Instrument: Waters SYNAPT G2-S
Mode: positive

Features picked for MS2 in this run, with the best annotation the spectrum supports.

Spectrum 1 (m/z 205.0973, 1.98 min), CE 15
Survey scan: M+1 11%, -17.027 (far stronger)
116.0506: 198 [C8H6N+ (C3H7NO2 lost)]
117.0571: 411
118.0664: 1000 [C8H8N+ (C3H5NO2 lost)]
119.0472: 198
143.0707: 237
143.0752: 256
144.0804: 393 [C10H10N+ (CH3NO2 lost)]
146.0591: 499 [C9H8NO+ (C2H5NO lost)]
159.0900: 249
205.0987: 318 [C11H13N2O2+ (precursor)]
The ion is C11H13N2O2+. Confidence 0.99.
Chance of each structure for C11H12N2O2 [M+H]+: Tryptophan, NC(Cc1c[nH]c2ccccc12)C(=O)O (0.09) | 2-amino-3-(3H-indol-3-yl)propanoic acid, NC(CC1C=Nc2ccccc21)C(=O)O (0.05) | other (0.86)

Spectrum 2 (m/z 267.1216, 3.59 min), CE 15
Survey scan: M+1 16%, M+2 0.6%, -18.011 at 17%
121.0656: 423 [C8H9O+]
128.0619: 385
143.0838: 329
147.0467: 343
149.0977: 409
157.1010: 299 [C12H13+]
161.0968: 464 [C11H13O+]
165.0552: 947 [C9H9O3+]
189.0907: 475 [C12H13O2+ (C2H6O3 lost)]
203.1064: 1000 [C13H15O2+ (CH2O2 + H2O lost)]
The ion is C14H19O5+. Confidence 0.98.

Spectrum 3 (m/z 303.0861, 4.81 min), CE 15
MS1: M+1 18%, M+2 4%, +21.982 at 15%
117.0374: 131
139.8863: 95
153.0187: 1000 [C7H5O4+]
154.0200: 87
162.0936: 129
177.0553: 128 [C10H9O3+]
178.0585: 150
180.1037: 104
203.0008: 92
209.8771: 158
The ion is C16H15O6+. Confidence 0.98.

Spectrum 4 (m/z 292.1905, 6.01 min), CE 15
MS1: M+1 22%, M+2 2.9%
103.0541: 483 [C8H7+]
112.0771: 363 [C6H10NO+]
126.9701: 167
131.0493: 717 [C9H7O+]
137.0591: 166 [C8H9O2+]
147.0798: 162 [C10H11O+]
158.9989: 178
163.0758: 147 [C10H11O2+]
168.1386: 1000 [C10H18NO+]
292.1907: 300 [C17H26NO3+ (precursor)]
Likely formula C17H25NO3 ([M+H]+, ion C17H26NO3+). Confidence 0.91.
Chance of each structure for C17H25NO3 [M+H]+: COc1cc(CCCCC(=O)N2CCCCC2)ccc1O (in silico) (0.21) | 5-(3-hydroxy-4-methoxyphenyl)-1-piperidin-1-ylpentan-1-one, COc1ccc(CCCCC(=O)N2CCCCC2)cc1O (0.06) | other (0.73)

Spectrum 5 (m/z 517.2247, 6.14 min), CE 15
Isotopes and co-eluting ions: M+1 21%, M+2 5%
341.1939: 1000 [C16H30NaO6+]
342.1958: 209
343.2009: 26
343.2239: 22
361.0766: 21
517.2245: 672 [C22H38NaO12+ (precursor)]
Likely formula C22H38O12 ([M+Na]+, ion C22H38NaO12+). Confidence 0.96.

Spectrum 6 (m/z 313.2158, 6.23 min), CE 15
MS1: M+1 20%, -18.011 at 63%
107.0851: 604 [C8H11+]
109.1017: 663 [C8H13+]
117.0712: 554 [C9H9+]
121.1007: 557 [C9H13+]
128.0651: 502
131.0878: 463
159.1167: 1000 [C12H15+]
171.1182: 734 [C13H15+]
186.1054: 463
254.2032: 711
The ion is C21H29O2+. Confidence 0.97.

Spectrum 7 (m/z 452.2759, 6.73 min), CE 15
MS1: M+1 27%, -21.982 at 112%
137.9391: 46
199.0193: 87
262.0743: 156
275.1614: 1000 [C15H24NaO3+]
276.1654: 287
277.1769: 389 [C15H26NaO3+]
278.1812: 51
279.1955: 65
413.2688: 55
452.2730: 110 [C26H39NNaO4+ (precursor)]
The ion is C26H39NNaO4+. This ion alone may not settle the call. Confidence 0.93.

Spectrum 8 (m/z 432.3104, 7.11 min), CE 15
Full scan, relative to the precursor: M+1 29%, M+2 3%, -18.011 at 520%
119.0848: 238 [C9H11+]
131.0853: 260 [C10H11+]
133.1018: 322 [C10H13+]
145.1011: 510 [C11H13+]
201.1607: 261
215.1798: 272 [C16H23+]
321.2560: 654 [C24H33+]
339.2680: 874 [C24H35O+ (C2H7NO3 lost)]
414.2989: 1000 [C26H40NO3+ (H2O lost)]
415.3032: 419
The ion is C26H42NO4+. Likely class: Steroids and steroid derivatives. Confidence 1.00.
